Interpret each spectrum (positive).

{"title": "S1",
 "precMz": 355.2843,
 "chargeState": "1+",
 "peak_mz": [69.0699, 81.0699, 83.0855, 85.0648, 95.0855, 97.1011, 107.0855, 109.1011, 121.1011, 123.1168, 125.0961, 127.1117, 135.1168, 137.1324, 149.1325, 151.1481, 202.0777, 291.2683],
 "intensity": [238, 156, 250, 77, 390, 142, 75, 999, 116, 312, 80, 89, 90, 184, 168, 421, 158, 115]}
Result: Likely formula C21H38O4 ([M+H]+, ion C21H39O4+). Estimated probability 0.82. RT = 597 s.
Peaks: 291.2683: C20H35O+; 151.1481: C11H19+; 149.1325: C11H17+; 137.1324: C10H17+; 135.1168: C10H15+; 127.1117: C8H15O+; 125.0961: C8H13O+; 123.1168: C9H15+; 109.1011: C8H13+; 107.0855: C8H11+; 97.1011: C7H13+; 95.0855: C7H11+; 85.0648: C5H9O+; 83.0855: C6H11+; 81.0699: C6H9+; 69.0699: C5H9+

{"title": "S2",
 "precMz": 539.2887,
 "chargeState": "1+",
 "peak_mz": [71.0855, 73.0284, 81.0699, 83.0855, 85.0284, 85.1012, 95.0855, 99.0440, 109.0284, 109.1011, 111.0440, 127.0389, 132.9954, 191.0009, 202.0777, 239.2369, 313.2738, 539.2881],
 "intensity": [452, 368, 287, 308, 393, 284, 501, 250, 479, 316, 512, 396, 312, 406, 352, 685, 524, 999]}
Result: The ion is C25H47O10S+. Another ion of the same compound would help confirm this. Estimated probability 0.93. RT = 598 s.
Peaks: 539.2881: precursor; 313.2738: C19H37O3+; 239.2369: C16H31O+; 191.0009: C6H7O5S+; 132.9954: C4H5O3S+; 127.0389: C6H7O3+; 111.0440: C6H7O2+; 109.1011: C8H13+; 109.0284: C6H5O2+; 99.0440: C5H7O2+; 95.0855: C7H11+; 85.1012: C6H13+; 85.0284: C4H5O2+; 83.0855: C6H11+; 81.0699: C6H9+; 73.0284: C3H5O2+; 71.0855: C5H11+

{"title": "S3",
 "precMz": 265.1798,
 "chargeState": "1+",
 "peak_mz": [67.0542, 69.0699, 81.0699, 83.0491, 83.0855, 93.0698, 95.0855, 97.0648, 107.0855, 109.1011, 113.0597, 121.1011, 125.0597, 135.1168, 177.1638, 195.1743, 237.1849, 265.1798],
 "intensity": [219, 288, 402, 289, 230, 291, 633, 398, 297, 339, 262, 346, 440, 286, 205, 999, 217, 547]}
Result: The ion is C16H25O3+. Estimated probability 1.00. RT = 599 s.
Peaks: 265.1798: precursor; 237.1849: C15H25O2+; 195.1743: C13H23O+; 177.1638: C13H21+; 135.1168: C10H15+; 125.0597: C7H9O2+; 113.0597: C6H9O2+; 109.1011: C8H13+; 107.0855: C8H11+; 97.0648: C6H9O+; 95.0855: C7H11+; 93.0698: C7H9+; 83.0855: C6H11+; 83.0491: C5H7O+; 81.0699: C6H9+; 69.0699: C5H9+; 67.0542: C5H7+

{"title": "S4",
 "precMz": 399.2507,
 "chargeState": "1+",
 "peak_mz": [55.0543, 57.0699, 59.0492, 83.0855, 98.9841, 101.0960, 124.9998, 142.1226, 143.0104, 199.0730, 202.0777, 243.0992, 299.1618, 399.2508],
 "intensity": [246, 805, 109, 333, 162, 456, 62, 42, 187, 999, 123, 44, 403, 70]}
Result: [M+H]+ of C18H39O7P: Tri(butoxyethyl)phosphate, CCCCOCCOP(=O)(OCCOCCCC)OCCOCCCC. Estimated probability 0.97. RT = 600 s.
Peaks: 399.2508: precursor; 299.1618: C12H28O6P+ from *OP(=O)(OCCOCCCC)OCCOCCCC; 243.0992: C8H20O6P+; 199.0730: C6H16O5P+; 143.0104: C2H8O5P+; 124.9998: C2H6O4P+; 101.0960: C6H13O+ from *CCOCCCC; 98.9841: H4O4P+; 83.0855: C6H11+; 59.0492: C3H7O+; 57.0699: C4H9+ from *CCCC; 55.0543: C4H7+
Structure candidates for C18H39O7P [M+H]+, most likely first: Tri(butoxyethyl)phosphate, CCCCOCCOP(=O)(OCCOCCCC)OCCOCCCC, p=0.97; something else, p=0.03

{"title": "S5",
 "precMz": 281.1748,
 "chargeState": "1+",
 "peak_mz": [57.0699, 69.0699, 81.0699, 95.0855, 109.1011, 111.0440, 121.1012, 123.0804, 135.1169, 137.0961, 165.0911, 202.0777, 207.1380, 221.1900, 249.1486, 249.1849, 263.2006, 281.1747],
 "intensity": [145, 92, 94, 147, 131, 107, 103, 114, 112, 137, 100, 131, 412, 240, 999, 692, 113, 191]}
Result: Likely formula C16H24O4 ([M+H]+, ion C16H25O4+). Estimated probability 0.98. RT = 601 s.
Peaks: 281.1747: precursor; 249.1486: C15H21O3+; 207.1380: C13H19O2+; 165.0911: C10H13O2+; 137.0961: C9H13O+; 135.1169: C10H15+; 111.0440: C6H7O2+; 109.1011: C8H13+; 95.0855: C7H11+; 81.0699: C6H9+; 69.0699: C5H9+; 57.0699: C4H9+

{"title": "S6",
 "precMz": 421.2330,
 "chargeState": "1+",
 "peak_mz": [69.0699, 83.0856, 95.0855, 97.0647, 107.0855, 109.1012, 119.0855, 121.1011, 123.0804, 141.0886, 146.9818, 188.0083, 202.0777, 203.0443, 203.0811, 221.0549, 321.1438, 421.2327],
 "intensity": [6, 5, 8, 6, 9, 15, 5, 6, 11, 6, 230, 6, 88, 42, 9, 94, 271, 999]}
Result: Likely formula C18H39O7P ([M+Na]+, ion C18H39NaO7P+). Estimated probability 0.98. RT = 601 s.
Peaks: 421.2327: precursor; 321.1438: C12H27NaO6P+; 221.0549: C6H15NaO5P+; 203.0443: C6H13NaO4P+; 146.9818: C2H5NaO4P+; 109.1012: C8H13+
Structure candidates for C18H39O7P [M+Na]+, most likely first: Tri(butoxyethyl)phosphate, CCCCOCCOP(=O)(OCCOCCCC)OCCOCCCC, p=0.17; something else, p=0.83

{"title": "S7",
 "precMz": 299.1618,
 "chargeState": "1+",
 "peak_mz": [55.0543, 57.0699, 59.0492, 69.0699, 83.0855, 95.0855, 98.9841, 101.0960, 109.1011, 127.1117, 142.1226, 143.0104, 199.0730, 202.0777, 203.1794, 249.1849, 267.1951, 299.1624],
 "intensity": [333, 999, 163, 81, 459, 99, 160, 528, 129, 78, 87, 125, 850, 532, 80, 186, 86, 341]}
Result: The ion is C12H28O6P+. Likely class: Organic phosphoric acids and derivatives. Estimated probability 0.99. May be an in-source fragment of S4. RT = 601 s.
Peaks: 299.1624: precursor; 199.0730: C6H16O5P+; 143.0104: C2H8O5P+; 127.1117: C8H15O+; 109.1011: C8H13+; 101.0960: C6H13O+; 98.9841: H4O4P+; 95.0855: C7H11+; 83.0855: C6H11+; 69.0699: C5H9+; 59.0492: C3H7O+; 57.0699: C4H9+; 55.0543: C4H7+

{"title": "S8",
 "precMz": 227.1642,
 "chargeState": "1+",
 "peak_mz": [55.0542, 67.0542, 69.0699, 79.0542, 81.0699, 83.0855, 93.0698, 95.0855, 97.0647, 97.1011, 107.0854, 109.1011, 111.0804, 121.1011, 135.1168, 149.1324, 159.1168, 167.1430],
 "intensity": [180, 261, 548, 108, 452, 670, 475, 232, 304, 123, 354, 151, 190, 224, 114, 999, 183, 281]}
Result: The ion is C13H23O3+. Estimated probability 1.00. RT = 602 s.
Peaks: 167.1430: C11H19O+; 159.1168: C12H15+; 149.1324: C11H17+; 135.1168: C10H15+; 111.0804: C7H11O+; 109.1011: C8H13+; 107.0854: C8H11+; 97.1011: C7H13+; 97.0647: C6H9O+; 95.0855: C7H11+; 93.0698: C7H9+; 83.0855: C6H11+; 81.0699: C6H9+; 79.0542: C6H7+; 69.0699: C5H9+; 67.0542: C5H7+; 55.0542: C4H7+

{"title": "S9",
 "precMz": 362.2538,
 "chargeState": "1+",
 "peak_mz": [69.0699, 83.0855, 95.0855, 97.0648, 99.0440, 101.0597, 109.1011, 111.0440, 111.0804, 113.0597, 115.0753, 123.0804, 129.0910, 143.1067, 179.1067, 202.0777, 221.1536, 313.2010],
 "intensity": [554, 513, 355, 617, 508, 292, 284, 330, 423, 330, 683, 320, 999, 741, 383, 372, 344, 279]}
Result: Likely formula C18H32O6 ([M+NH4]+, ion C18H36NO6+). Estimated probability 0.90. RT = 602 s.
Peaks: 313.2010: C17H29O5+; 179.1067: C11H15O2+; 143.1067: C8H15O2+; 129.0910: C7H13O2+; 115.0753: C6H11O2+; 113.0597: C6H9O2+; 111.0804: C7H11O+; 111.0440: C6H7O2+; 109.1011: C8H13+; 101.0597: C5H9O2+; 99.0440: C5H7O2+; 97.0648: C6H9O+; 95.0855: C7H11+; 83.0855: C6H11+; 69.0699: C5H9+

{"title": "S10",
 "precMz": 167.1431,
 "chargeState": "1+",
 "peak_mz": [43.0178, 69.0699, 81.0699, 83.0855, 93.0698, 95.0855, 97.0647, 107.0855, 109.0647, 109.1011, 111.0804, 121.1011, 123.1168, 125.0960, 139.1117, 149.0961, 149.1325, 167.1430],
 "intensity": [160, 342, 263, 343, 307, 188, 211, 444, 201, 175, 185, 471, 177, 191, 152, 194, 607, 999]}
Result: The ion is C11H19O+. Estimated probability 1.00. Co-elutes with S8, which gives this ion as a fragment: possibly formed in the source. RT = 602 s.
Peaks: 167.1430: precursor; 149.1325: C11H17+; 139.1117: C9H15O+; 125.0960: C8H13O+; 123.1168: C9H15+; 111.0804: C7H11O+; 109.1011: C8H13+; 109.0647: C7H9O+; 107.0855: C8H11+; 97.0647: C6H9O+; 95.0855: C7H11+; 93.0698: C7H9+; 83.0855: C6H11+; 81.0699: C6H9+; 69.0699: C5H9+; 43.0178: C2H3O+

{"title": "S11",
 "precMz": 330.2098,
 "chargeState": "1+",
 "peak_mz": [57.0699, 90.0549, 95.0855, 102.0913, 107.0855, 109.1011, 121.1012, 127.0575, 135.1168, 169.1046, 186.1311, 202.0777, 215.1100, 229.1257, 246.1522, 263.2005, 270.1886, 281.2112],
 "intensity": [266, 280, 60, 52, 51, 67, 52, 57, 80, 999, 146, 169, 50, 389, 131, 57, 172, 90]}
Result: Likely formula C17H31NO3S ([M+H]+, ion C17H32NO3S+). Estimated probability 0.90. RT = 604 s.
Peaks: 281.2112: C17H29O3+; 270.1886: C15H28NOS+; 263.2005: C17H27O2+; 246.1522: C12H24NO2S+; 229.1257: C12H21O2S+; 215.1100: C11H19O2S+; 186.1311: C10H20NS+; 169.1046: C10H17S+; 135.1168: C10H15+; 127.0575: C7H11S+; 109.1011: C8H13+; 107.0855: C8H11+; 102.0913: C5H12NO+; 95.0855: C7H11+; 90.0549: C3H8NO2+; 57.0699: C4H9+

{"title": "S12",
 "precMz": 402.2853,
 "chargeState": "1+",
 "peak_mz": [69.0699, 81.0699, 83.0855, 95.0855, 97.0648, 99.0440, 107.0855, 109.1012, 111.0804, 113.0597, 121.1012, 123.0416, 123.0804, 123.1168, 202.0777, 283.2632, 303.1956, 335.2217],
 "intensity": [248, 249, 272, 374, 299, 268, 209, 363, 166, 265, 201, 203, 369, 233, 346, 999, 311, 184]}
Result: Likely formula C21H36O6 ([M+NH4]+, ion C21H40NO6+). Estimated probability 0.98. RT = 605 s.
Peaks: 335.2217: C20H31O4+; 303.1956: C19H27O3+; 283.2632: C18H35O2+; 123.1168: C9H15+; 113.0597: C6H9O2+; 111.0804: C7H11O+; 109.1012: C8H13+; 107.0855: C8H11+; 99.0440: C5H7O2+; 97.0648: C6H9O+; 95.0855: C7H11+; 83.0855: C6H11+; 81.0699: C6H9+; 69.0699: C5H9+

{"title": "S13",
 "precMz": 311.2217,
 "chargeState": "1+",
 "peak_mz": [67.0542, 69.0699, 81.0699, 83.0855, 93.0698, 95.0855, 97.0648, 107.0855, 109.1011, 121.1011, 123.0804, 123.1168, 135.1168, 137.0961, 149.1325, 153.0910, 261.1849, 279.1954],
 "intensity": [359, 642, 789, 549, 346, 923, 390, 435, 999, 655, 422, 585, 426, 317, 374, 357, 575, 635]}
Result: The ion is C18H31O4+. Estimated probability 1.00. RT = 605 s.
Peaks: 279.1954: C17H27O3+; 261.1849: C17H25O2+; 153.0910: C9H13O2+; 149.1325: C11H17+; 137.0961: C9H13O+; 135.1168: C10H15+; 123.1168: C9H15+; 109.1011: C8H13+; 107.0855: C8H11+; 97.0648: C6H9O+; 95.0855: C7H11+; 93.0698: C7H9+; 83.0855: C6H11+; 81.0699: C6H9+; 69.0699: C5H9+; 67.0542: C5H7+

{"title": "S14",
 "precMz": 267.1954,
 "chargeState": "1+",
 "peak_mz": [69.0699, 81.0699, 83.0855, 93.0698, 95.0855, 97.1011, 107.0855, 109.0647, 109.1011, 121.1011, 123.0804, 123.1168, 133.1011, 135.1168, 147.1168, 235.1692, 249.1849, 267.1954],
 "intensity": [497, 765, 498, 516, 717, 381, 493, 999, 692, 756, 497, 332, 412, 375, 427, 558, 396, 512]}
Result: The ion is C16H27O3+. Estimated probability 0.99. RT = 605 s.
Peaks: 267.1954: precursor; 249.1849: C16H25O2+; 235.1692: C15H23O2+; 147.1168: C11H15+; 135.1168: C10H15+; 133.1011: C10H13+; 123.1168: C9H15+; 109.1011: C8H13+; 109.0647: C7H9O+; 107.0855: C8H11+; 97.1011: C7H13+; 95.0855: C7H11+; 93.0698: C7H9+; 83.0855: C6H11+; 81.0699: C6H9+; 69.0699: C5H9+

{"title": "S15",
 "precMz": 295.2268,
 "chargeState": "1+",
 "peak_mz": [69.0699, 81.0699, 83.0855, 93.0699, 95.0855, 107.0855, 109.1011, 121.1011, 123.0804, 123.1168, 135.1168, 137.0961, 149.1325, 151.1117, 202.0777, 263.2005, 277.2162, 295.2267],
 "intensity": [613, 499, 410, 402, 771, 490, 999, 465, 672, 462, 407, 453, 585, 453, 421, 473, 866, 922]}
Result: The ion is C18H31O3+. Estimated probability 1.00. RT = 606 s.
Peaks: 295.2267: precursor; 277.2162: C18H29O2+; 263.2005: C17H27O2+; 151.1117: C10H15O+; 149.1325: C11H17+; 137.0961: C9H13O+; 135.1168: C10H15+; 123.1168: C9H15+; 109.1011: C8H13+; 107.0855: C8H11+; 95.0855: C7H11+; 93.0699: C7H9+; 83.0855: C6H11+; 81.0699: C6H9+; 69.0699: C5H9+

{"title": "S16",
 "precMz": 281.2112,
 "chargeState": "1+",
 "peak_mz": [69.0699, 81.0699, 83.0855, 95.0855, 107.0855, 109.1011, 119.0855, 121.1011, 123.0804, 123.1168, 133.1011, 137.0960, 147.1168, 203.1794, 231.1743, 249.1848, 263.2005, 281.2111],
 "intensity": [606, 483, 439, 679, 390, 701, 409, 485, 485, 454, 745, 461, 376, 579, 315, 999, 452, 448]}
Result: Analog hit: Walleminone | C=C1CC(O)C(O)C(C)C(=O)CC2C1CC2(C)C | [M+H]+ | delta +28.0313 | +C2H4. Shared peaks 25, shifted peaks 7. Likely C17H28O3, observed as [M+H]+. The formula is firmer than the structure. RT = 607 s.
Peaks: 281.2111: precursor; 263.2005: C17H27O2+; 203.1794: C15H23+; 147.1168: C11H15+; 137.0960: C9H13O+; 133.1011: C10H13+; 123.1168: C9H15+; 119.0855: C9H11+; 109.1011: C8H13+; 107.0855: C8H11+; 95.0855: C7H11+; 83.0855: C6H11+; 81.0699: C6H9+; 69.0699: C5H9+

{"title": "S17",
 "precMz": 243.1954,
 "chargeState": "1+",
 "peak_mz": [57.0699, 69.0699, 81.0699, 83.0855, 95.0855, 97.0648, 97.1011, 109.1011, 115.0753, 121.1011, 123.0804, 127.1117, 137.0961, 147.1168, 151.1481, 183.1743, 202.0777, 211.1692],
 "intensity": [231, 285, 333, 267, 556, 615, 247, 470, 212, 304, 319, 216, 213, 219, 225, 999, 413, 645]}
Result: Likely formula C14H26O3 ([M+H]+, ion C14H27O3+). Estimated probability 0.98. RT = 607 s.
Peaks: 211.1692: C13H23O2+; 183.1743: C12H23O+; 151.1481: C11H19+; 147.1168: C11H15+; 127.1117: C8H15O+; 115.0753: C6H11O2+; 109.1011: C8H13+; 97.1011: C7H13+; 97.0648: C6H9O+; 95.0855: C7H11+; 83.0855: C6H11+; 81.0699: C6H9+; 69.0699: C5H9+; 57.0699: C4H9+

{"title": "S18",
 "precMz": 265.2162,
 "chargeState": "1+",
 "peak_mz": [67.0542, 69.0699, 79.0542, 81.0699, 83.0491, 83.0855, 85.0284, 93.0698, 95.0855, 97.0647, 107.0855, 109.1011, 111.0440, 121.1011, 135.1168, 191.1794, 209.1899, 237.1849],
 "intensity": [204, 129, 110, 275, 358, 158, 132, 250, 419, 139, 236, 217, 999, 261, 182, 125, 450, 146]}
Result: The ion is C17H29O2+. Estimated probability 1.00. RT = 607 s.
Peaks: 237.1849: C15H25O2+; 209.1899: C14H25O+; 191.1794: C14H23+; 135.1168: C10H15+; 111.0440: C6H7O2+; 109.1011: C8H13+; 107.0855: C8H11+; 97.0647: C6H9O+; 95.0855: C7H11+; 93.0698: C7H9+; 85.0284: C4H5O2+; 83.0855: C6H11+; 83.0491: C5H7O+; 81.0699: C6H9+; 79.0542: C6H7+; 69.0699: C5H9+; 67.0542: C5H7+

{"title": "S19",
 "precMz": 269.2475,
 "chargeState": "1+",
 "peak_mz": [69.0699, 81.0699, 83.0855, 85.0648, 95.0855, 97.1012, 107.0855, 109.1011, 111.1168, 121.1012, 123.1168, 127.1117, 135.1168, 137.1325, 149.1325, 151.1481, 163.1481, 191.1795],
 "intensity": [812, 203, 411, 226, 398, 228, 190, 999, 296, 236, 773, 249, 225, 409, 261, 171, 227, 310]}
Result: Likely formula C17H32O2 ([M+H]+, ion C17H33O2+). Estimated probability 0.86. RT = 609 s.
Peaks: 191.1795: C14H23+; 151.1481: C11H19+; 137.1325: C10H17+; 135.1168: C10H15+; 127.1117: C8H15O+; 123.1168: C9H15+; 111.1168: C8H15+; 109.1011: C8H13+; 107.0855: C8H11+; 97.1012: C7H13+; 95.0855: C7H11+; 85.0648: C5H9O+; 83.0855: C6H11+; 81.0699: C6H9+; 69.0699: C5H9+
Structure candidates for C17H32O2 [M+H]+, most likely first: CC(O)CC1C(C)(O)CCC2C(C)(C)CCCC21C, p=0.16; something else, p=0.84

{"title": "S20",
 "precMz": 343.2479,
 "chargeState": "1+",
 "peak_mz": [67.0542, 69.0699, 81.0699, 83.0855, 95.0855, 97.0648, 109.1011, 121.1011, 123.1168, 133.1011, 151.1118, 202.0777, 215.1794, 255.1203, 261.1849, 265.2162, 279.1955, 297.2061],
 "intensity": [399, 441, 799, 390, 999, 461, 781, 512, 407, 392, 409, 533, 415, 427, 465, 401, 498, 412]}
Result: Likely formula C19H34O5 ([M+H]+, ion C19H35O5+). Estimated probability 0.85. RT = 611 s.
Peaks: 297.2061: C17H29O4+; 279.1955: C17H27O3+; 265.2162: C17H29O2+; 261.1849: C17H25O2+; 215.1794: C16H23+; 151.1118: C10H15O+; 133.1011: C10H13+; 123.1168: C9H15+; 109.1011: C8H13+; 97.0648: C6H9O+; 95.0855: C7H11+; 83.0855: C6H11+; 81.0699: C6H9+; 69.0699: C5H9+; 67.0542: C5H7+

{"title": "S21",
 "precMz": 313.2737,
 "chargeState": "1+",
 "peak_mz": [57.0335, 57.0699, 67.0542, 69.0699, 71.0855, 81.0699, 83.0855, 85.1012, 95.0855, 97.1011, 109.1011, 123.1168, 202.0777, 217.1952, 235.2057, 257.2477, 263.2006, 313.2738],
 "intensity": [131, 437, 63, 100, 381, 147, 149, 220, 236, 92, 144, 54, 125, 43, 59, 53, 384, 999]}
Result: The ion is C19H37O3+. Likely class: Glycerolipids. Estimated probability 1.00. RT = 613 s.
Peaks: 313.2738: precursor; 257.2477: C16H33O2+; 235.2057: C16H27O+; 217.1952: C16H25+; 123.1168: C9H15+; 109.1011: C8H13+; 97.1011: C7H13+; 95.0855: C7H11+; 85.1012: C6H13+; 83.0855: C6H11+; 81.0699: C6H9+; 71.0855: C5H11+; 69.0699: C5H9+; 67.0542: C5H7+; 57.0699: C4H9+; 57.0335: C3H5O+

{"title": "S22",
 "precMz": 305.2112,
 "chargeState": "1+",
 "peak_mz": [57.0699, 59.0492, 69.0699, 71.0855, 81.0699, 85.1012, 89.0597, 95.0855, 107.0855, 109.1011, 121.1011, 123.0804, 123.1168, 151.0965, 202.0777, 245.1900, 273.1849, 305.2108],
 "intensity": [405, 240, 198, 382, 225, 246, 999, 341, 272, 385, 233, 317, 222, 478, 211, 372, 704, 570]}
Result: The ion is C19H29O3+. Estimated probability 1.00. RT = 617 s.
Peaks: 305.2108: precursor; 273.1849: C18H25O2+; 245.1900: C17H25O+; 123.1168: C9H15+; 109.1011: C8H13+; 107.0855: C8H11+; 95.0855: C7H11+; 85.1012: C6H13+; 81.0699: C6H9+; 71.0855: C5H11+; 69.0699: C5H9+; 59.0492: C3H7O+; 57.0699: C4H9+

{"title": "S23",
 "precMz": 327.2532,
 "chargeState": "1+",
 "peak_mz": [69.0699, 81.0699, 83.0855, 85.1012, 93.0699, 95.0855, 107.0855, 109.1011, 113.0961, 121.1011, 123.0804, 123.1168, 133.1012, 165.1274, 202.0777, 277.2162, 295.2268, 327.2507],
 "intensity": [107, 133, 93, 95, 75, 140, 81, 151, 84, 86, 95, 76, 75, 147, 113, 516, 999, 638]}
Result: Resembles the [M+H-H2O]+ spectrum of FA 18:1;O methyl ester (m/z 295.2632); the precursor differs by +O2. 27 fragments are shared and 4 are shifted. Ion formula C19H35O4+. The scaffold is a hypothesis. RT = 618 s.
Peaks: 327.2507: precursor; 295.2268: C18H31O3+; 277.2162: C18H29O2+; 165.1274: C11H17O+; 133.1012: C10H13+; 123.1168: C9H15+; 109.1011: C8H13+; 107.0855: C8H11+; 95.0855: C7H11+; 93.0699: C7H9+; 85.1012: C6H13+; 83.0855: C6H11+; 81.0699: C6H9+; 69.0699: C5H9+

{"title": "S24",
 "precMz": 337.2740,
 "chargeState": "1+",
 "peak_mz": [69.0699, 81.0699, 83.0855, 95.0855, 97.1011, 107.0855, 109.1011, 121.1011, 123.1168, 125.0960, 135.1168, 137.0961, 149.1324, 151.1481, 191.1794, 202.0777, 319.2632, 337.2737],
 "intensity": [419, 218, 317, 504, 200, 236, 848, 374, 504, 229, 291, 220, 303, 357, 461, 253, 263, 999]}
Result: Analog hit: FA 18:3;O | [M+H]+ | delta +42.0470 | +C3H6. 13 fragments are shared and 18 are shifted. Ion C21H37O3+, neutral C21H36O3. The formula is firmer than the structure. RT = 621 s.
Peaks: 337.2737: precursor; 319.2632: C21H35O2+; 191.1794: C14H23+; 151.1481: C11H19+; 149.1324: C11H17+; 137.0961: C9H13O+; 135.1168: C10H15+; 125.0960: C8H13O+; 123.1168: C9H15+; 109.1011: C8H13+; 107.0855: C8H11+; 97.1011: C7H13+; 95.0855: C7H11+; 83.0855: C6H11+; 81.0699: C6H9+; 69.0699: C5H9+

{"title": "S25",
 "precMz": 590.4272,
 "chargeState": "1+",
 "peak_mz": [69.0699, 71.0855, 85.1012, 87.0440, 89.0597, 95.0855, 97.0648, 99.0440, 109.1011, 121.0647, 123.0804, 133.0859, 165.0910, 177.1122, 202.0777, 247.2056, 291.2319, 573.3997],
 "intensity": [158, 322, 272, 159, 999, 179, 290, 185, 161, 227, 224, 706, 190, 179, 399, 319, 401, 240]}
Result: The ion is C31H60NO9+. Estimated probability 1.00. RT = 621 s.
Peaks: 573.3997: C31H57O9+; 291.2319: C19H31O2+; 247.2056: C17H27O+; 165.0910: C10H13O2+; 121.0647: C8H9O+; 109.1011: C8H13+; 99.0440: C5H7O2+; 97.0648: C6H9O+; 95.0855: C7H11+; 87.0440: C4H7O2+; 85.1012: C6H13+; 71.0855: C5H11+; 69.0699: C5H9+

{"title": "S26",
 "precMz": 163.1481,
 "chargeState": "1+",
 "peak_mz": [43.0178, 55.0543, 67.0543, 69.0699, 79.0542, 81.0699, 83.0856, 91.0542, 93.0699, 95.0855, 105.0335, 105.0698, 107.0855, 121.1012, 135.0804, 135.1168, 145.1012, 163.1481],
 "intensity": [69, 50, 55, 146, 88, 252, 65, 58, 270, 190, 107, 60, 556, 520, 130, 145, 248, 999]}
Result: The ion is C12H19+. Estimated probability 1.00. RT = 622 s.
Peaks: 163.1481: precursor; 135.1168: C10H15+; 107.0855: C8H11+; 105.0698: C8H9+; 95.0855: C7H11+; 93.0699: C7H9+; 91.0542: C7H7+; 83.0856: C6H11+; 81.0699: C6H9+; 79.0542: C6H7+; 69.0699: C5H9+; 67.0543: C5H7+; 55.0543: C4H7+

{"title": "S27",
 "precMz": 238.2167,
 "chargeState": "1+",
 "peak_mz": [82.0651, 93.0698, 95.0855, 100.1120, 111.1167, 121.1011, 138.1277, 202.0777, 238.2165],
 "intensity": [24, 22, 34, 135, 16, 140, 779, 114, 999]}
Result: Likely formula C15H27NO ([M+H]+, ion C15H28NO+). Estimated probability 0.89. RT = 622 s.
Peaks: 238.2165: precursor; 138.1277: C9H16N+; 100.1120: C6H14N+; 95.0855: C7H11+

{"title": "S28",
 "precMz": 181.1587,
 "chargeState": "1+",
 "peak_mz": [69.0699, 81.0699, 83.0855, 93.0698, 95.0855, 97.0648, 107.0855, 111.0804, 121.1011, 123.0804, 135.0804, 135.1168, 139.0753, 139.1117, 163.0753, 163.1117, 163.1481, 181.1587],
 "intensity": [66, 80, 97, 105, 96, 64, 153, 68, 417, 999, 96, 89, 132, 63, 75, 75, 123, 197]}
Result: The ion is C12H21O+. Estimated probability 1.00. RT = 623 s.
Peaks: 181.1587: precursor; 163.1481: C12H19+; 139.1117: C9H15O+; 135.1168: C10H15+; 111.0804: C7H11O+; 107.0855: C8H11+; 97.0648: C6H9O+; 95.0855: C7H11+; 93.0698: C7H9+; 83.0855: C6H11+; 81.0699: C6H9+; 69.0699: C5H9+

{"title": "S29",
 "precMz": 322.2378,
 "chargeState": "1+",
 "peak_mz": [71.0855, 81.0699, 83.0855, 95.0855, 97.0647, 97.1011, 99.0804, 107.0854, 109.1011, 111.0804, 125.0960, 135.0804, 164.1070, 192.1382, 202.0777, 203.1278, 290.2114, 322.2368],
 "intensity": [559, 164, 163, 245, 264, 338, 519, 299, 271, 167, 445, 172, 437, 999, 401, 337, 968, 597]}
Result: Likely formula C19H31NO3 ([M+H]+, ion C19H32NO3+). Likely class: Organooxygen compounds. Estimated probability 0.95. RT = 624 s.
Peaks: 322.2368: precursor; 290.2114: C18H28NO2+; 192.1382: C12H18NO+; 164.1070: C10H14NO+; 135.0804: C9H11O+; 125.0960: C8H13O+; 111.0804: C7H11O+; 109.1011: C8H13+; 107.0854: C8H11+; 99.0804: C6H11O+; 97.1011: C7H13+; 97.0647: C6H9O+; 95.0855: C7H11+; 83.0855: C6H11+; 81.0699: C6H9+; 71.0855: C5H11+

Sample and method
Mass spectrometer: Orbitrap Exploris 120
Preparation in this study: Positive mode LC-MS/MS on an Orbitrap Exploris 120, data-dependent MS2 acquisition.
Sample: method: positive mode, MS2, Orbitrap Exploris 120; material: algal extract mixed with marine dissolved organic matter
Study: DOM Interlab LCMS Study - Lab 19
